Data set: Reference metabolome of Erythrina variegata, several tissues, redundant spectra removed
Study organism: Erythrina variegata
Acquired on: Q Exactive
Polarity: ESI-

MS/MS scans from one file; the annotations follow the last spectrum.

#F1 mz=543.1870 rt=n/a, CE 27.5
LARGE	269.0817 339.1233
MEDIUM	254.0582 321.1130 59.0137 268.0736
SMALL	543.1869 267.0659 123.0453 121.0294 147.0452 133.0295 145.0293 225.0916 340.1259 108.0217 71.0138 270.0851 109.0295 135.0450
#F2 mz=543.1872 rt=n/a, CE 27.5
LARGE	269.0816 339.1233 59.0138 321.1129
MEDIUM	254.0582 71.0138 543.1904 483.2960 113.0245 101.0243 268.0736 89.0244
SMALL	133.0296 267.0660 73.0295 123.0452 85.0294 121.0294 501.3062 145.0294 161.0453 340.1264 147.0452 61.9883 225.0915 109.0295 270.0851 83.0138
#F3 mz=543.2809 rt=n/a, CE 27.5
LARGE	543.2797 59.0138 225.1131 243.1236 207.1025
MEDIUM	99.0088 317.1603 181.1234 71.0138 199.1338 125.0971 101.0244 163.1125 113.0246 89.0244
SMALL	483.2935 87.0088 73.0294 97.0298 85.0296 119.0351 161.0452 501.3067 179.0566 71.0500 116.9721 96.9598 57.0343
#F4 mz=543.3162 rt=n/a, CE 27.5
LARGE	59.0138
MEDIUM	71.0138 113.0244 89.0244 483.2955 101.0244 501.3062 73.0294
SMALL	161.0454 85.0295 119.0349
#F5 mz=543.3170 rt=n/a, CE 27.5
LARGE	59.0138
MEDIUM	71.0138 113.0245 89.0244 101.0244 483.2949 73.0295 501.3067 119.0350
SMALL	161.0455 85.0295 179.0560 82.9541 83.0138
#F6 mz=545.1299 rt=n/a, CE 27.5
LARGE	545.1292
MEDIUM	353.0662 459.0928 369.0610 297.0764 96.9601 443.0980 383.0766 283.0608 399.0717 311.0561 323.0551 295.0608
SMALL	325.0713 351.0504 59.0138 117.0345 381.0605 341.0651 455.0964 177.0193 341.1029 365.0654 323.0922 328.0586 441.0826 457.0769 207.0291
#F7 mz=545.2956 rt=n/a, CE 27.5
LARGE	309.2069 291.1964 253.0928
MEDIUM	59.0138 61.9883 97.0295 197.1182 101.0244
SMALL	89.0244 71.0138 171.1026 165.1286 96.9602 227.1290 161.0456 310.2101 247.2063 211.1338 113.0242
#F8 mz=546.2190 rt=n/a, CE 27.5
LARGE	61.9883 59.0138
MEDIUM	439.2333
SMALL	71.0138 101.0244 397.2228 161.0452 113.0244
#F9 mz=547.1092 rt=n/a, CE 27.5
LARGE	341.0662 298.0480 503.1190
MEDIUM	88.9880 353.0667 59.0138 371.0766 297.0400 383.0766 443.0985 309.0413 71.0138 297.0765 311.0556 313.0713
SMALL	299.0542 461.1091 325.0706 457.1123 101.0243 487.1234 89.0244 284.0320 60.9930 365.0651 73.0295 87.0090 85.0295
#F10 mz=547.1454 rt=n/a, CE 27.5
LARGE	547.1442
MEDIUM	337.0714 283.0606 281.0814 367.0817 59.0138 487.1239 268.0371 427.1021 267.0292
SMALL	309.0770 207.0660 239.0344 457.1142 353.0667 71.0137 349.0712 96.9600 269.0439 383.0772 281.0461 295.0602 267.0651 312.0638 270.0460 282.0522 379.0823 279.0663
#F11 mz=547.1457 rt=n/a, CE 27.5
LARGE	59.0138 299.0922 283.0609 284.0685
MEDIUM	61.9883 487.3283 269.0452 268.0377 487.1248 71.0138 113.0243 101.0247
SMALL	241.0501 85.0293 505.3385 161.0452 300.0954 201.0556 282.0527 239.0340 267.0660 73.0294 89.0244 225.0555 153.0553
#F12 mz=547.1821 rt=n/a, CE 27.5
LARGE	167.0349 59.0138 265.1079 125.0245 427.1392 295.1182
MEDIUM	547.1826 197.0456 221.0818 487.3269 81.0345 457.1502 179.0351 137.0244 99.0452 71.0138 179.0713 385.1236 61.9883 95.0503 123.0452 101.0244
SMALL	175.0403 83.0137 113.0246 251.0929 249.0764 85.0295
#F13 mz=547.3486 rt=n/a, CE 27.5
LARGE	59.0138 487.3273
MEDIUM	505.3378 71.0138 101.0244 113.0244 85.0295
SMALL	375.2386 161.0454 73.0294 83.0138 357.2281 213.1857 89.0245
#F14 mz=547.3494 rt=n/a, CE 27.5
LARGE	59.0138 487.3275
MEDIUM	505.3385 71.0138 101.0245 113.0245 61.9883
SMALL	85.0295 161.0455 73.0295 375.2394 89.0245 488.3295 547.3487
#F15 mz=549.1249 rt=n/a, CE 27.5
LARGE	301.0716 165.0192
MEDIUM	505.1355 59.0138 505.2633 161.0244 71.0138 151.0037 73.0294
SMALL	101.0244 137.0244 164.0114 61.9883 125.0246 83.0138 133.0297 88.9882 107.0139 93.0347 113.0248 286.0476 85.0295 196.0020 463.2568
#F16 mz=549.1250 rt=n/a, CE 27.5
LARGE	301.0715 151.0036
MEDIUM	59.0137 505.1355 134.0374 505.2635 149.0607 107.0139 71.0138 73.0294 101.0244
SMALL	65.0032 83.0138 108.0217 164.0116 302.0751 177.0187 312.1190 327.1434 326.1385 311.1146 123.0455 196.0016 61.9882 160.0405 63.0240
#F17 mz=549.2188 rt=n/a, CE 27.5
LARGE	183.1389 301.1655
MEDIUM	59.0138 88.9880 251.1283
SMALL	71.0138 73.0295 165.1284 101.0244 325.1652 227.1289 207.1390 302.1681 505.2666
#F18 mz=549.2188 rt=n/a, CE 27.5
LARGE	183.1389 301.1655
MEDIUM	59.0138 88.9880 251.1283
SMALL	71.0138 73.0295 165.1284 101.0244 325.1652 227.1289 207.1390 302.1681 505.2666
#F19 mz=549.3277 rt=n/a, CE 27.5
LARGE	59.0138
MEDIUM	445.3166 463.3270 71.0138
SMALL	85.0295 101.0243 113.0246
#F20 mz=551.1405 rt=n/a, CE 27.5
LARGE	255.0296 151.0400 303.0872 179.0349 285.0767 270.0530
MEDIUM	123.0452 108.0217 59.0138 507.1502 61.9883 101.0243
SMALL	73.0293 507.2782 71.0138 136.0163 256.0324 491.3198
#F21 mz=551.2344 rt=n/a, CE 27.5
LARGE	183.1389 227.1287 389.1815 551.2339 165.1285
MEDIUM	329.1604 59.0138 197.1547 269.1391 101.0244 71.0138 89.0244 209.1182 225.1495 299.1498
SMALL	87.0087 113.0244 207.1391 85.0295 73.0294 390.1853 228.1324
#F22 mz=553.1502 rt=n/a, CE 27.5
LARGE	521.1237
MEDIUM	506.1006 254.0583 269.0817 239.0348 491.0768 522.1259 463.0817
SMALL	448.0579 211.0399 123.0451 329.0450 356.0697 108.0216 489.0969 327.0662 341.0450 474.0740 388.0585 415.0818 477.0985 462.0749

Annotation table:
F1 (543.1870): Ion C28H31O11-, likely [M-H]- of C28H32O11; structure open.
Annotated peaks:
- 543.1869: C28H31O11- precursor
- 339.1233: C20H19O5-
- 321.1130: C20H17O4-
- 269.0817: C16H13O4-
- 267.0659: C16H11O4-
- 254.0582: C15H10O4-•
- 225.0916: C15H13O2-
- 147.0452: C9H7O2-
- 145.0293: C9H5O2-
- 133.0295: C8H5O2-
- 123.0453: C7H7O2-
- 121.0294: C7H5O2-
- 59.0137: C2H3O2-
F2 (543.1872): Ion C28H31O11-, likely [M-H]- of C28H32O11; structure open.
Annotated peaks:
- 543.1904: C28H31O11- precursor
- 339.1233: C20H19O5-
- 321.1129: C20H17O4-
- 269.0816: C16H13O4-
- 267.0660: C16H11O4-
- 254.0582: C15H10O4-•
- 225.0915: C15H13O2-
- 161.0453: C6H9O5-
- 147.0452: C9H7O2-
- 145.0294: C9H5O2-
- 133.0296: C8H5O2-
- 123.0452: C7H7O2-
- 121.0294: C7H5O2-
- 113.0245: C5H5O3-
- 109.0295: C6H5O2-
- 101.0243: C4H5O3-
- 89.0244: C3H5O3-
- 85.0294: C4H5O2-
- 73.0295: C3H5O2-
- 71.0138: C3H3O2-
- 59.0138: C2H3O2-
F3 (543.2809): Ion formula C27H43O11-; adduct and structure open.
Annotated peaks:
- 543.2797: C27H43O11- precursor
- 317.1603: C15H25O7-
- 243.1236: C12H19O5-
- 225.1131: C12H17O4-
- 207.1025: C12H15O3-
- 199.1338: C11H19O3-
- 181.1234: C11H17O2-
- 179.0566: C6H11O6-
- 163.1125: C11H15O-
- 161.0452: C6H9O5-
- 125.0971: C8H13O-
- 119.0351: C4H7O4-
- 113.0246: C5H5O3-
- 101.0244: C4H5O3-
- 99.0088: C4H3O3-
- 97.0298: C5H5O2-
- 89.0244: C3H5O3-
- 87.0088: C3H3O3-
- 85.0296: C4H5O2-
- 73.0294: C3H5O2-
- 71.0500: C4H7O-
- 71.0138: C3H3O2-
- 59.0138: C2H3O2-
- 57.0343: C3H5O-
F4 (543.3162): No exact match. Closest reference: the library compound, C=C1C(OC2OC(CO)C(O)C(O)C2O)CC2C(C)(C)C(O)CCC2(C)C1CCC(C)=CCO ([M+HCOO]- 529.3018), shifted by +14.0157 (+CH2). Formula C27H46O8, [M+HCOO]-. Likely change: one more CH2 (methylated form or homolog). The formula is firmer than the structure.
Annotated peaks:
- 483.2955: C26H43O8- loss of C2H4O2
- 161.0454: C6H9O5-
- 119.0349: C4H7O4-
- 113.0244: C5H5O3-
- 101.0244: C4H5O3-
- 89.0244: C3H5O3-
- 85.0295: C4H5O2-
- 73.0294: C3H5O2-
- 71.0138: C3H3O2-
- 59.0138: C2H3O2-
F5 (543.3170): Level 3: related to the [M+HCOO]- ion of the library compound, C=C1C(OC2OC(CO)C(O)C(O)C2O)CC2C(C)(C)C(O)CCC2(C)C1CCC(C)=CCO, with +CH2 (+14.0157 Da). That gives C27H46O8 ([M+HCOO]-). Likely change: one more CH2 (methylated form or homolog). Treat the relationship as a lead only.
Annotated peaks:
- 179.0560: C6H11O6-
- 161.0455: C6H9O5-
- 119.0350: C4H7O4-
- 113.0245: C5H5O3-
- 101.0244: C4H5O3-
- 89.0244: C3H5O3-
- 85.0295: C4H5O2-
- 73.0295: C3H5O2-
- 71.0138: C3H3O2-
- 59.0138: C2H3O2-
F6 (545.1299): Ion C26H25O13-, likely [M-H]- of C26H26O13; structure open. Likely class: Flavonoids.
Annotated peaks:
- 545.1292: C26H25O13- precursor
- 459.0928: C22H19O11- loss of C4H6O2
- 457.0769: C22H17O11- loss of C4H8O2
- 443.0980: C22H19O10-
- 441.0826: C22H17O10-
- 399.0717: C20H15O9-
- 383.0766: C20H15O8-
- 381.0605: C20H13O8-
- 369.0610: C19H13O8-
- 353.0662: C19H13O7-
- 351.0504: C19H11O7-
- 341.1029: C19H17O6-
- 328.0586: C17H12O7-•
- 325.0713: C18H13O6-
- 323.0922: C19H15O5-
- 311.0561: C17H11O6-
- 297.0764: C17H13O5-
- 295.0608: C17H11O5-
- 283.0608: C16H11O5-
- 177.0193: C9H5O4-
- 117.0345: C8H5O-
- 59.0138: C2H3O2-
F7 (545.2956): Ion formula C27H45O11-; adduct and structure open.
Annotated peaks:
- 309.2069: C18H29O4-
- 291.1964: C18H27O3-
- 253.0928: C9H17O8-
- 247.2063: C17H27O-
- 227.1290: C12H19O4-
- 197.1182: C11H17O3-
- 171.1026: C9H15O3-
- 165.1286: C11H17O-
- 161.0456: C6H9O5-
- 101.0244: C4H5O3-
- 97.0295: C5H5O2-
- 89.0244: C3H5O3-
- 71.0138: C3H3O2-
- 59.0138: C2H3O2-
F8 (546.2190): Ion formula probably C24H36NO13-.
Annotated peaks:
- 439.2333: C23H35O8-
- 397.2228: C21H33O7-
- 101.0244: C4H5O3-
- 71.0138: C3H3O2-
- 59.0138: C2H3O2-
F9 (547.1092): Ion C25H23O14-, likely [M-H]- of C25H24O14; structure open.
Annotated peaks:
- 503.1190: C24H23O12- loss of CO2
- 461.1091: C22H21O11- loss of C3H2O3
- 443.0985: C22H19O10-
- 383.0766: C20H15O8-
- 371.0766: C19H15O8-
- 353.0667: C19H13O7-
- 341.0662: C18H13O7-
- 313.0713: C17H13O6-
- 311.0556: C17H11O6-
- 309.0413: C17H9O6-
- 298.0480: C16H10O6-•
- 297.0765: C17H13O5-
- 297.0400: C16H9O6-
- 101.0243: C4H5O3-
- 89.0244: C3H5O3-
- 88.9880: C2HO4-
- 87.0090: C3H3O3-
- 73.0295: C3H5O2-
- 71.0138: C3H3O2-
- 60.9930: CHO3-
- 59.0138: C2H3O2-
F10 (547.1454): Ion formula C26H27O13-; adduct and structure open.
Annotated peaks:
- 547.1442: C26H27O13- precursor
- 487.1239: C24H23O11- loss of C2H4O2
- 457.1142: C23H21O10- loss of C3H6O3
- 383.0772: C20H15O8-
- 379.0823: C21H15O7-
- 367.0817: C20H15O7-
- 353.0667: C19H13O7-
- 349.0712: C20H13O6-
- 337.0714: C19H13O6-
- 312.0638: C17H12O6-•
- 309.0770: C18H13O5-
- 283.0606: C16H11O5-
- 281.0814: C17H13O4-
- 281.0461: C16H9O5-
- 279.0663: C17H11O4-
- 268.0371: C15H8O5-•
- 207.0660: C11H11O4-
- 71.0137: C3H3O2-
- 59.0138: C2H3O2-
F11 (547.1457): Ion formula C26H27O13-; adduct and structure open.
Annotated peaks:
- 487.1248: C24H23O11- loss of C2H4O2
- 299.0922: C17H15O5-
- 284.0685: C16H12O5-•
- 283.0609: C16H11O5-
- 269.0452: C15H9O5-
- 268.0377: C15H8O5-•
- 267.0660: C16H11O4-
- 241.0501: C14H9O4-
- 201.0556: C12H9O3-
- 161.0452: C6H9O5-
- 113.0243: C5H5O3-
- 101.0247: C4H5O3-
- 85.0293: C4H5O2-
- 71.0138: C3H3O2-
- 59.0138: C2H3O2-
F12 (547.1821): Ion C27H31O12-, likely [M-H]- of C27H32O12; structure open.
Annotated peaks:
- 547.1826: C27H31O12- precursor
- 457.1502: C24H25O9- loss of C3H6O3
- 427.1392: C23H23O8-
- 295.1182: C15H19O6-
- 265.1079: C14H17O5-
- 251.0929: C13H15O5-
- 249.0764: C13H13O5-
- 221.0818: C12H13O4-
- 197.0456: C9H9O5-
- 179.0713: C10H11O3-
- 179.0351: C9H7O4-
- 175.0403: C10H7O3-
- 167.0349: C8H7O4-
- 137.0244: C7H5O3-
- 125.0245: C6H5O3-
- 123.0452: C7H7O2-
- 113.0246: C5H5O3-
- 101.0244: C4H5O3-
- 99.0452: C5H7O2-
- 95.0503: C6H7O-
- 85.0295: C4H5O2-
- 83.0137: C4H3O2-
- 81.0345: C5H5O-
- 71.0138: C3H3O2-
- 59.0138: C2H3O2-
F13 (547.3486): Ion formula C28H51O10-; adduct and structure open.
Annotated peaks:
- 505.3378: C26H49O9- loss of C2H2O
- 487.3273: C26H47O8- loss of C2H4O2
- 375.2386: C19H35O7-
- 357.2281: C19H33O6-
- 161.0454: C6H9O5-
- 113.0244: C5H5O3-
- 101.0244: C4H5O3-
- 85.0295: C4H5O2-
- 83.0138: C4H3O2-
- 73.0294: C3H5O2-
- 71.0138: C3H3O2-
- 59.0138: C2H3O2-
F14 (547.3494): Ion formula C28H51O10-; adduct and structure open.
Annotated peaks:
- 547.3487: C28H51O10- precursor
- 505.3385: C26H49O9- loss of C2H2O
- 487.3275: C26H47O8- loss of C2H4O2
- 375.2394: C19H35O7-
- 161.0455: C6H9O5-
- 113.0245: C5H5O3-
- 101.0245: C4H5O3-
- 85.0295: C4H5O2-
- 73.0295: C3H5O2-
- 71.0138: C3H3O2-
- 59.0138: C2H3O2-
F15 (549.1249): Ion C25H25O14-, likely [M-H]- of C25H26O14; structure open.
Annotated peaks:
- 505.1355: C24H25O12- loss of CO2
- 301.0716: C16H13O6-
- 165.0192: C8H5O4-
- 161.0244: C9H5O3-
- 137.0244: C7H5O3-
- 133.0297: C8H5O2-
- 125.0246: C6H5O3-
- 101.0244: C4H5O3-
- 93.0347: C6H5O-
- 88.9882: C2HO4-
- 83.0138: C4H3O2-
- 73.0294: C3H5O2-
- 71.0138: C3H3O2-
- 59.0138: C2H3O2-
F16 (549.1250): Ion C25H25O14-, likely [M-H]- of C25H26O14; structure open.
Annotated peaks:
- 505.1355: C24H25O12- loss of CO2
- 311.1146: C15H19O7-
- 301.0715: C16H13O6-
- 177.0187: C9H5O4-
- 149.0607: C9H9O2-
- 134.0374: C8H6O2-•
- 101.0244: C4H5O3-
- 83.0138: C4H3O2-
- 73.0294: C3H5O2-
- 71.0138: C3H3O2-
- 65.0032: C4HO-
- 59.0137: C2H3O2-
F17 (549.2188): Ion formula C24H37O14-; adduct and structure open.
Annotated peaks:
- 325.1652: C17H25O6-
- 301.1655: C15H25O6-
- 251.1283: C14H19O4-
- 227.1289: C12H19O4-
- 207.1390: C13H19O2-
- 183.1389: C11H19O2-
- 165.1284: C11H17O-
- 101.0244: C4H5O3-
- 88.9880: C2HO4-
- 73.0295: C3H5O2-
- 71.0138: C3H3O2-
- 59.0138: C2H3O2-
F18 (549.2188): Ion formula C24H37O14-; adduct and structure open.
Annotated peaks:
- 325.1652: C17H25O6-
- 301.1655: C15H25O6-
- 251.1283: C14H19O4-
- 227.1289: C12H19O4-
- 207.1390: C13H19O2-
- 183.1389: C11H19O2-
- 165.1284: C11H17O-
- 101.0244: C4H5O3-
- 88.9880: C2HO4-
- 73.0295: C3H5O2-
- 71.0138: C3H3O2-
- 59.0138: C2H3O2-
F19 (549.3277): Ion formula C27H49O11-; adduct and structure open.
Annotated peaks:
- 463.3270: C24H47O8- loss of C3H2O3
- 445.3166: C24H45O7-
- 101.0243: C4H5O3-
- 85.0295: C4H5O2-
- 71.0138: C3H3O2-
- 59.0138: C2H3O2-
F20 (551.1405): Ion C25H27O14-, likely [M-H]- of C25H28O14; structure open.
Annotated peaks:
- 507.1502: C24H27O12- loss of CO2
- 303.0872: C16H15O6-
- 285.0767: C16H13O5-
- 270.0530: C15H10O5-•
- 179.0349: C9H7O4-
- 151.0400: C8H7O3-
- 123.0452: C7H7O2-
- 108.0217: C6H4O2-•
- 101.0243: C4H5O3-
- 73.0293: C3H5O2-
- 71.0138: C3H3O2-
- 59.0138: C2H3O2-
F21 (551.2344): Ion formula C24H39O14-; adduct and structure open.
Annotated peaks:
- 551.2339: C24H39O14- precursor
- 389.1815: C18H29O9-
- 329.1604: C16H25O7-
- 299.1498: C15H23O6-
- 269.1391: C14H21O5-
- 227.1287: C12H19O4-
- 225.1495: C13H21O3-
- 209.1182: C12H17O3-
- 207.1391: C13H19O2-
- 197.1547: C12H21O2-
- 183.1389: C11H19O2-
- 165.1285: C11H17O-
- 113.0244: C5H5O3-
- 101.0244: C4H5O3-
- 89.0244: C3H5O3-
- 87.0087: C3H3O3-
- 71.0138: C3H3O2-
- 59.0138: C2H3O2-
F22 (553.1502): Ion C32H25O9-, likely [M-H]- of C32H26O9; structure open.
Annotated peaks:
- 521.1237: C31H21O8- loss of CH4O
- 506.1006: C30H18O8-•
- 491.0768: C29H15O8- loss of C3H10O
- 489.0969: C30H17O7- loss of C2H8O2
- 463.0817: C28H15O7- loss of C4H10O2
- 327.0662: C21H11O4-
- 269.0817: C16H13O4-
- 254.0583: C15H10O4-•
- 211.0399: C13H7O3-
- 123.0451: C7H7O2-
